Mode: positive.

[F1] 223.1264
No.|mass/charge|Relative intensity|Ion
1|150.037|100.0|C8H8NS+ loss of C4H11N
2|116.053|49.3|C5H10NS+ loss of C7H9N
3|88.022|31.0|C3H6NS+ loss of C9H13N
4|59.991|4.4|CH2NS+ loss of C11H17N
5|109.011|4.4|C6H5S+ loss of C6H14N2
Assignment: C12H19N2S+; most likely C12H18N2S as [M+H]+. No structure assigned. Class: Benzene and substituted derivatives. RT 9.5 min.
Ranked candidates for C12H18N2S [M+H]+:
- 17% CCN(CC)C(=S)N(C)c1ccccc1 (in silico)
- 83% something else

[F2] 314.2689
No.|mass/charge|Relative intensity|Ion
1|71.086|100.0|C5H11+
2|155.143|83.6|C10H19O+ loss of C8H17NO2
3|81.070|82.2|C6H9+
4|57.071|69.7|C4H9+
5|95.086|66.2|C7H11+
6|69.071|53.4|C5H9+
7|112.076|52.3|
8|279.232|45.3|
9|67.055|41.2|C5H7+
10|85.102|39.0|C6H13+
11|251.237|37.7|C17H31O+ loss of CH5NO2
12|199.966|32.8|
13|83.086|32.1|C6H11+
14|141.127|31.8|C9H17O+ loss of C9H19NO2
15|97.102|31.3|C7H13+
16|121.101|29.6|C9H13+ loss of C9H23NO3
17|125.096|28.5|C8H13O+ loss of C10H23NO2
18|261.221|28.1|C18H29O+ loss of 2 H2O + NH3
19|109.101|24.8|C8H13+
20|107.086|22.8|C8H11+
21|93.070|22.2|C7H9+
22|55.055|16.3|C4H7+
23|79.055|16.1|C6H7+
24|135.117|15.4|C10H15+ loss of C8H21NO3
25|123.117|14.5|C9H15+ loss of C9H21NO3
26|183.138|14.4|C11H19O2+ loss of C7H17NO
27|72.045|14.3|
28|137.133|13.9|C10H17+ loss of C8H19NO3
Assignment: Ion formula C18H36NO3+; adduct and structure open. RT 9.5 min.

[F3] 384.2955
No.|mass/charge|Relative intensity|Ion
1|103.076|100.0|C5H11O2+
2|59.050|26.5|C3H7O+
3|87.045|12.6|C4H7O2+
4|101.096|6.7|C6H13O+
5|163.133|6.2|C8H19O3+
6|119.070|4.2|C5H11O3+
7|57.071|3.9|
8|89.060|3.5|
Assignment: C18H42NO7+; most likely C18H38O7 as [M+NH4]+. No structure assigned. Class: Organooxygen compounds. RT 9.5 min.
Ranked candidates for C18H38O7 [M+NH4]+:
- 21% CCCCOCCOCCOCOCOCCOCCOCCCC (in silico)
- 79% something else

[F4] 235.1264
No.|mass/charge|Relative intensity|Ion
1|128.053|100.0|C6H10NS+ loss of C7H9N
2|150.037|88.8|C8H8NS+ loss of C5H11N
3|69.070|10.4|C5H9+ loss of C8H10N2S
4|109.011|3.2|
Assignment: C13H19N2S+; most likely C13H18N2S as [M+H]+. No structure assigned. RT 9.5 min.
Ranked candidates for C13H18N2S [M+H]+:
- 17% CN(C(=S)N1CCCCC1)c1ccccc1 (in silico)
- 4% 2-(1-methyl-4-pyridinylidene)-1-piperidin-1-ylethanethione, CN1C=CC(=CC(=S)N2CCCCC2)C=C1
- 79% something else

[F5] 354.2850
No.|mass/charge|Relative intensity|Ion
1|103.076|100.0|C5H11O2+
2|59.050|31.0|C3H7O+
3|87.045|13.6|C4H7O2+
4|74.097|12.5|
5|101.096|5.9|C6H13O+
6|57.071|5.8|C4H9+
7|119.071|4.9|C5H11O3+
8|89.060|3.1|
Assignment: C17H40NO6+; most likely C17H36O6 as [M+NH4]+. No structure assigned. Class: Organooxygen compounds. RT 9.5 min.
Ranked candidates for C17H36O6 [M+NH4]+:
- 42% CCCCOCCOCCOCOCCOCCOCCCC
- 58% something else

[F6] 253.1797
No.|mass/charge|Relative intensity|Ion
1|197.117|100.0|C11H17O3+ loss of C4H8
2|141.055|76.9|C7H9O3+ loss of C8H16
3|57.071|40.5|C4H9+ loss of C11H16O3
4|179.107|30.8|C11H15O2+ loss of C4H10O
5|97.029|19.0|C5H5O2+ loss of C10H20O
6|123.044|14.7|C7H7O2+ loss of C8H18O
7|99.044|7.0|C5H7O2+ loss of C10H18O
8|151.112|7.0|C10H15O+ loss of C5H10O2
9|95.050|6.4|C6H7O+ loss of C9H18O2
10|69.034|5.3|C4H5O+ loss of C11H20O2
11|253.179|4.4|C15H25O3+ (precursor)
12|85.102|4.2|C6H13+ loss of C9H12O3
13|81.070|4.0|C6H9+ loss of C9H16O3
14|81.034|3.9|
15|137.096|3.8|
16|95.086|3.0|
Assignment: C15H25O3+; most likely C15H24O3 as [M+H]+. No structure assigned. RT 9.5 min.
Ranked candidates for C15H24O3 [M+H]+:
- 9% 5,7-ditert-butyl-8-oxabicyclo[3.2.1]octane-3,6-dione, CC(C)(C)C1C(=O)C2(C(C)(C)C)CC(=O)CC1O2
- 4% CC(C)(C)CC(=O)C=CC=CC(=O)OC(C)(C)C (in silico)
- 87% something else

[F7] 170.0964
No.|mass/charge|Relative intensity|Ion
1|170.096|100.0|C12H12N+ (precursor)
2|92.050|13.9|C6H6N+ loss of C6H6
3|93.058|13.1|C6H7N+•
4|153.070|1.1|C12H9+ loss of NH3
5|143.086|0.6|C11H11+ loss of HCN
Assignment: Ion formula C12H12N+; adduct and structure open. Class: Benzene and substituted derivatives. RT 9.5 min.

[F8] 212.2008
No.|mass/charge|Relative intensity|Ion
1|212.201|100.0|C13H26NO+ (precursor)
2|83.050|55.6|C5H7O+ loss of C8H19N
3|130.159|28.3|C8H20N+ loss of C5H6O
4|57.071|11.9|C4H9+ loss of C9H17NO
5|184.076|7.5|
6|86.097|6.9|C5H12N+ loss of C8H14O
7|134.060|5.5|
8|166.131|5.4|
9|72.045|5.0|C3H6NO+ loss of C10H20
10|69.071|4.4|C5H9+ loss of C8H17NO
11|55.055|4.3|C4H7+ loss of C9H19NO
12|81.070|3.7|C6H9+ loss of C7H17NO
13|176.151|3.1|
14|83.086|3.1|C6H11+ loss of C7H15NO
15|109.101|2.8|C8H13+ loss of C5H13NO
16|156.138|2.7|C9H18NO+ loss of C4H8
17|120.089|2.6|
18|152.115|2.6|
19|134.105|2.4|
20|81.034|2.4|C5H5O+ loss of C8H21N
21|95.086|2.3|C7H11+ loss of C6H15NO
22|96.089|2.2|
23|85.065|2.1|
24|71.086|2.0|
25|95.049|1.8|
26|110.105|1.8|
27|70.074|1.7|
28|67.055|1.7|
Assignment: C13H26NO+; most likely C13H25NO as [M+H]+. No structure assigned. RT 9.6 min.

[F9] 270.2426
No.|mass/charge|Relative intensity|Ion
1|57.071|100.0|C4H9+
2|127.112|76.7|C8H15O+ loss of C8H17NO
3|109.101|38.2|C8H13+ loss of C8H19NO2
4|95.086|33.4|C7H11+ loss of C9H21NO2
5|81.070|26.1|C6H9+ loss of C10H23NO2
6|69.070|22.9|C5H9+
7|83.086|19.9|C6H11+ loss of C10H21NO2
8|97.102|18.2|C7H13+ loss of C9H19NO2
9|217.195|17.4|C16H25+ loss of 2 H2O + NH3
10|67.055|17.0|C5H7+
11|123.117|11.5|C9H15+ loss of C7H17NO2
12|235.206|11.1|C16H27O+ loss of H2O + NH3
13|111.117|10.6|C8H15+ loss of C8H17NO2
14|93.070|9.8|C7H9+ loss of C9H23NO2
15|133.101|9.3|C10H13+ loss of C6H19NO2
16|137.132|7.5|C10H17+ loss of C6H15NO2
17|147.117|7.0|C11H15+ loss of C5H17NO2
18|225.221|6.9|C15H29O+ loss of CH3NO
19|55.055|6.7|C4H7+
20|121.101|6.7|C9H13+ loss of C7H19NO2
21|207.211|6.6|C15H27+ loss of CH5NO2
22|135.117|6.5|C10H15+ loss of C6H17NO2
23|119.086|6.4|C9H11+ loss of C7H21NO2
24|253.216|6.1|C16H29O2+ loss of NH3
25|161.133|6.0|
26|111.081|5.5|C7H11O+ loss of C9H21NO
27|151.148|5.0|C11H19+ loss of C5H13NO2
28|107.086|4.4|C8H11+ loss of C8H21NO2
Assignment: Ion formula C16H32NO2+; adduct and structure open. RT 9.6 min.

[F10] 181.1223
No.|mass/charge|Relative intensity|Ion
1|181.122|100.0|C11H17O2+ (precursor)
2|125.060|32.2|C7H9O2+ loss of C4H8
3|107.086|23.5|C8H11+ loss of C3H6O2
4|83.086|22.1|C6H11+ loss of C5H6O2
5|163.148|21.8|
6|95.086|18.9|C7H11+ loss of C4H6O2
7|81.070|18.5|C6H9+ loss of C5H8O2
8|93.070|18.2|C7H9+ loss of C4H8O2
9|69.071|17.8|C5H9+ loss of C6H8O2
10|55.055|16.9|C4H7+ loss of C7H10O2
11|121.101|13.7|C9H13+ loss of C2H4O2
12|135.117|12.7|C10H15+ loss of CH2O2
13|111.081|12.4|C7H11O+ loss of C4H6O
14|97.102|12.2|C7H13+ loss of C4H4O2
15|97.065|11.8|C6H9O+ loss of C5H8O
16|67.055|9.7|C5H7+ loss of C6H10O2
17|83.050|7.9|C5H7O+ loss of C6H10O
18|109.102|7.9|C8H13+ loss of C3H4O2
19|163.112|7.4|C11H15O+ loss of H2O
20|125.096|7.3|C8H13O+ loss of C3H4O
21|116.972|7.0|
22|71.050|6.0|C4H7O+ loss of C7H10O
23|79.055|6.0|C6H7+ loss of C5H10O2
24|145.101|5.6|C11H13+ loss of 2 H2O
25|57.071|5.3|C4H9+ loss of C7H8O2
26|111.044|5.3|C6H7O2+ loss of C5H10
27|57.034|4.6|C3H5O+ loss of C8H12O
28|123.117|4.5|C9H15+ loss of C2H2O2
Assignment: C11H17O2+; most likely C11H16O2 as [M+H]+. No structure assigned. RT 9.6 min.

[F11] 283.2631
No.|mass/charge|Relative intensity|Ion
1|69.071|100.0|C5H9+
2|81.070|95.8|C6H9+
3|95.086|89.1|C7H11+ loss of C11H24O2
4|83.086|80.4|C6H11+
5|57.071|66.7|C4H9+
6|67.055|66.1|C5H7+
7|109.102|62.6|C8H13+ loss of C10H22O2
8|55.055|60.8|C4H7+
9|97.102|56.2|C7H13+ loss of C11H22O2
10|93.070|55.5|C7H9+ loss of C11H26O2
11|134.060|54.6|
12|135.064|53.9|
13|121.101|44.5|C9H13+ loss of C9H22O2
14|107.086|39.9|C8H11+ loss of C10H24O2
15|71.086|39.6|C5H11+
16|79.055|33.9|C6H7+
17|135.117|30.0|C10H15+ loss of C8H20O2
18|97.065|23.1|C6H9O+ loss of C12H26O
19|255.174|22.9|
20|123.117|22.8|C9H15+ loss of C9H20O2
21|195.118|20.4|
22|71.050|19.2|C4H7O+
23|149.132|18.3|C11H17+ loss of C7H18O2
24|85.102|18.2|C6H13+ loss of C12H22O2
25|125.096|17.6|C8H13O+ loss of C10H22O
26|85.065|15.0|C5H9O+ loss of C13H26O
27|113.097|14.5|C7H13O+ loss of C11H22O
28|208.991|13.2|
Assignment: C18H35O2+; most likely C18H34O2 as [M+H]+. No structure assigned. RT 9.6 min.

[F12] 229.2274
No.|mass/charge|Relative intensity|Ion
1|130.159|100.0|C8H20N+ loss of C5H9NO
2|57.071|23.2|C4H9+ loss of C9H20N2O
3|229.227|13.2|C13H29N2O+ (precursor)
4|74.097|9.4|C4H12N+ loss of C9H17NO
5|156.138|6.4|C9H18NO+ loss of C4H11N
Assignment: C13H29N2O+; most likely C13H28N2O as [M+H]+. No structure assigned. RT 9.6 min.
Ranked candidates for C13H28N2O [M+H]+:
- 28% 1,1,3-tributylurea, CCCCNC(=O)N(CCCC)CCCC
- 72% something else

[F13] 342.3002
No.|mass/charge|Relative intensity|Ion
1|60.045|100.0|C2H6NO+
2|95.086|85.4|C7H11+
3|81.070|76.7|C6H9+
4|324.290|75.0|C20H38NO2+ loss of H2O
5|74.097|71.6|C4H12N+
6|72.045|66.3|C3H6NO+
7|57.071|50.6|C4H9+
8|69.071|50.6|C5H9+
9|67.055|47.9|C5H7+
10|210.185|46.7|
11|261.221|44.0|
12|112.076|42.1|C6H10NO+
13|93.070|41.0|C7H9+
14|71.086|37.9|C5H11+
15|109.102|36.4|C8H13+
16|121.101|35.9|C9H13+
17|79.055|35.5|C6H7+
18|95.050|35.1|C6H7O+
19|107.086|34.3|C8H11+
20|83.086|31.5|C6H11+
21|155.143|30.2|C10H19O+ loss of C10H21NO2
22|91.054|26.7|C7H7+
23|85.102|26.5|C6H13+
24|278.249|25.9|C18H32NO+ loss of C2H8O2
25|324.252|25.9|
26|229.080|25.6|
27|230.176|24.2|C12H24NO3+ loss of C8H16
28|219.149|22.3|
Assignment: C20H40NO3+; most likely C20H39NO3 as [M+H]+. No structure assigned. RT 9.6 min.

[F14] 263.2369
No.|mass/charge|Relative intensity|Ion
1|95.086|100.0|C7H11+ loss of C11H20O
2|81.070|99.3|C6H9+ loss of C12H22O
3|67.055|68.6|C5H7+ loss of C13H24O
4|109.102|58.5|C8H13+ loss of C10H18O
5|263.237|57.1|C18H31O+ (precursor)
6|245.226|28.2|C18H29+ loss of H2O
7|123.117|26.6|C9H15+ loss of C9H16O
8|57.071|25.3|C4H9+
9|133.101|23.3|C10H13+ loss of C8H18O
10|93.070|22.8|C7H9+ loss of C11H22O
11|121.101|20.6|C9H13+ loss of C9H18O
12|107.086|19.3|C8H11+ loss of C10H20O
13|69.071|19.1|C5H9+ loss of C13H22O
14|119.086|18.7|C9H11+ loss of C9H20O
15|147.117|18.5|C11H15+ loss of C7H16O
16|83.086|17.2|C6H11+ loss of C12H20O
17|135.117|15.6|C10H15+ loss of C8H16O
18|161.133|14.8|C12H17+ loss of C6H14O
19|79.055|14.3|C6H7+ loss of C12H24O
20|105.070|13.6|C8H9+ loss of C10H22O
21|91.055|13.5|C7H7+ loss of C11H24O
22|71.086|12.3|C5H11+ loss of C13H20O
23|149.133|11.6|C11H17+ loss of C7H14O
24|55.055|11.4|C4H7+
25|137.133|10.1|C10H17+ loss of C8H14O
26|163.148|9.5|C12H19+ loss of C6H12O
27|175.148|9.4|C13H19+ loss of C5H12O
28|97.102|9.1|C7H13+ loss of C11H18O
Assignment: Ion formula C18H31O+; adduct and structure open. RT 9.6 min.

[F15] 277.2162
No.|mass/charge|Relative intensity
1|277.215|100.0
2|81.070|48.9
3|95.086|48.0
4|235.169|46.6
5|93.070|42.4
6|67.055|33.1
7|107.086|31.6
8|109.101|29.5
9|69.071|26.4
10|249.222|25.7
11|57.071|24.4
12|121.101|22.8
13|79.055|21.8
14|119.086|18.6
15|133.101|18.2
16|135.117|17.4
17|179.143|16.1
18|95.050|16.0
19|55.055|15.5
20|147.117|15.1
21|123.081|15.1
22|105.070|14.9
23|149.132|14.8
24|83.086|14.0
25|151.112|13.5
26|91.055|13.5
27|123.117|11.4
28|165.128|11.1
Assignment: Unassigned. RT 9.7 min.

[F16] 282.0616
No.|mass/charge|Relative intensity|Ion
1|236.056|100.0|C12H14NS2+ loss of CH2O2
2|167.994|72.9|C7H6NS2+ loss of C6H10O2
3|264.051|38.9|
4|69.070|18.2|C5H9+
5|282.062|11.4|C13H16NO2S2+ (precursor)
6|179.994|5.1|C8H6NS2+ loss of C5H10O2
Assignment: C13H16NO2S2+; most likely C13H15NO2S2 as [M+H]+. No structure assigned. RT 9.7 min.

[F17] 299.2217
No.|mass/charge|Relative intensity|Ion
1|127.112|100.0|C8H15O+ loss of C9H16O3
2|85.065|67.2|C5H9O+
3|57.071|59.1|C4H9+
4|263.201|54.1|C17H27O2+ loss of 2 H2O
5|281.211|46.9|C17H29O3+ loss of H2O
6|95.086|41.3|C7H11+
7|81.070|32.6|C6H9+
8|67.055|30.9|C5H7+
9|155.107|28.1|C9H15O2+ loss of C8H16O2
10|93.070|26.9|C7H9+
11|163.112|25.1|C11H15O+ loss of C6H16O3
12|83.086|23.5|C6H11+
13|135.117|21.3|C10H15+ loss of C7H16O4
14|109.102|20.8|C8H13+ loss of C9H18O4
15|113.096|20.3|C7H13O+ loss of C10H18O3
16|107.086|19.9|C8H11+ loss of C9H20O4
17|121.101|19.9|C9H13+ loss of C8H18O4
18|137.096|18.8|C9H13O+ loss of C8H18O3
19|71.050|18.8|C4H7O+
20|71.086|17.6|C5H11+
21|79.055|16.0|C6H7+
22|97.102|15.8|C7H13+
23|141.127|15.6|C9H17O+ loss of C8H14O3
24|69.071|14.7|C5H9+
25|133.101|14.3|C10H13+ loss of C7H18O4
26|99.081|14.3|C6H11O+
27|55.055|13.5|C4H7+
28|145.101|12.6|C11H13+ loss of C6H18O4
Assignment: Ion formula C17H31O4+; adduct and structure open. RT 9.7 min.

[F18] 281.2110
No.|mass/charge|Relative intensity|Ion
1|57.071|100.0|C4H9+
2|85.065|95.2|C5H9O+ loss of C12H20O2
3|95.086|74.3|C7H11+ loss of C10H18O3
4|81.070|67.0|C6H9+
5|67.055|61.7|C5H7+
6|83.086|56.1|C6H11+ loss of C11H18O3
7|263.200|53.9|C17H27O2+ loss of H2O
8|69.070|43.2|C5H9+
9|281.214|43.1|C17H29O3+ (precursor)
10|93.070|42.5|C7H9+ loss of C10H20O3
11|137.096|38.1|C9H13O+ loss of C8H16O2
12|109.102|36.5|C8H13+ loss of C9H16O3
13|97.102|35.6|C7H13+ loss of C10H16O3
14|121.101|33.6|C9H13+ loss of C8H16O3
15|127.112|32.5|
16|55.055|31.8|C4H7+
17|107.086|31.7|C8H11+ loss of C9H18O3
18|79.055|28.7|C6H7+
19|133.101|28.7|C10H13+ loss of C7H16O3
20|163.112|26.3|C11H15O+ loss of C6H14O2
21|119.086|23.8|C9H11+ loss of C8H18O3
22|71.086|22.8|C5H11+
23|135.117|22.2|C10H15+ loss of C7H14O3
24|91.055|20.5|C7H7+ loss of C10H22O3
25|161.132|19.2|C12H17+ loss of C5H12O3
26|105.070|18.8|C8H9+ loss of C9H20O3
27|99.081|18.0|C6H11O+ loss of C11H18O2
28|125.096|17.4|C8H13O+ loss of C9H16O2
Assignment: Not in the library, but it fragments like FA 18:3;O offset by -14.0157 = -CH2. Ion C17H29O3+, neutral C17H28O3. Probably one CH2 fewer (demethylated form or lower homolog); the site is not known. The formula is firmer than the structure. Possibly an in-source product of F17. RT 9.7 min.

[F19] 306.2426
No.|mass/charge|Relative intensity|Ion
1|194.118|100.0|C11H16NO2+ loss of C8H16
2|250.180|60.5|C15H24NO2+ loss of C4H8
3|57.071|18.6|C4H9+
4|107.049|6.9|C7H7O+ loss of C12H25NO
5|306.243|4.2|C19H32NO2+ (precursor)
6|163.112|4.1|C11H15O+ loss of C8H17NO
Assignment: Ion formula C19H32NO2+; adduct and structure open. RT 9.7 min.

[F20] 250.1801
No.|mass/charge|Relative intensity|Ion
1|134.060|100.0|C8H8NO+ loss of C7H16O
2|194.118|71.4|C11H16NO2+ loss of C4H8
3|57.071|17.5|C4H9+ loss of C11H15NO2
4|107.049|14.3|C7H7O+ loss of C8H17NO
5|106.065|11.8|C7H8N+ loss of C8H16O2
6|250.179|10.5|C15H24NO2+ (precursor)
7|163.112|7.8|C11H15O+ loss of C4H9NO
8|131.163|4.2|
9|130.159|3.8|
Assignment: C15H24NO2+; most likely C15H23NO2 as [M+H]+. No structure assigned. RT 9.7 min.

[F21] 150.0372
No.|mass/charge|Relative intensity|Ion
1|150.037|100.0|C8H8NS+ (precursor)
2|109.011|65.9|C6H5S+ loss of C2H3N
3|135.014|29.6|C7H5NS+•
4|95.050|7.9|
5|105.045|3.5|
6|92.062|3.3|
7|53.039|3.1|C4H5+ loss of C4H3NS
8|77.039|2.6|
Assignment: Ion formula C8H8NS+; adduct and structure open. May be an in-source fragment. RT 9.7 min.

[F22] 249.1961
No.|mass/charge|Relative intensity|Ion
1|130.159|100.0|C8H20N+ loss of C7H5NO
2|57.071|49.9|C4H9+ loss of C11H16N2O
3|249.196|31.0|C15H25N2O+ (precursor)
4|74.097|13.1|C4H12N+ loss of C11H13NO
5|156.138|12.5|C9H18NO+ loss of C6H7N
6|95.086|11.2|C7H11+ loss of C8H14N2O
7|234.140|11.0|
8|81.070|9.8|C6H9+ loss of C9H16N2O
9|108.081|9.3|C7H10N+ loss of C8H15NO
10|123.117|7.9|C9H15+ loss of C6H10N2O
11|150.037|7.4|
12|100.076|6.6|C5H10NO+ loss of C10H15N
13|107.086|6.3|C8H11+ loss of C7H14N2O
14|109.102|6.1|C8H13+ loss of C7H12N2O
15|231.211|6.0|
16|193.159|5.9|C13H21O+ loss of C2H4N2
17|119.086|5.4|C9H11+ loss of C6H14N2O
18|143.086|5.2|
19|179.143|5.1|C12H19O+ loss of C3H6N2
20|123.081|5.1|C8H11O+ loss of C7H14N2
21|219.117|4.3|
22|67.055|4.3|C5H7+ loss of C10H18N2O
23|105.070|4.0|
24|93.070|4.0|
25|109.065|3.7|
26|69.071|3.6|
27|121.101|3.6|
28|133.101|3.5|
Assignment: C15H25N2O+; most likely C15H24N2O as [M+H]+. No structure assigned. Class: Benzene and substituted derivatives. RT 9.7 min.
Ranked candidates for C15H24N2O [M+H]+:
- 50% 1,1-dibutyl-3-phenylurea, CCCCN(CCCC)C(=O)Nc1ccccc1
- 20% CC(C)CN(CC(C)C)C(=O)Nc1ccccc1
- 30% something else

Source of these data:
Acquired on: Q Exactive HF
Preparation in this study: Culture supernatant extracted by solid phase extraction (PPL); untargeted LC-MS/MS on Q Exactive HF.
Study design: Exo-metabolomics of culture supernatant from iron oxidizing bacteria, compared with medium blanks. Supernatants were solid phase extracted and analysed by untargeted LC-MS/MS.
Extract: solid phase extraction (PPL)
Material: culture supernatant
Study: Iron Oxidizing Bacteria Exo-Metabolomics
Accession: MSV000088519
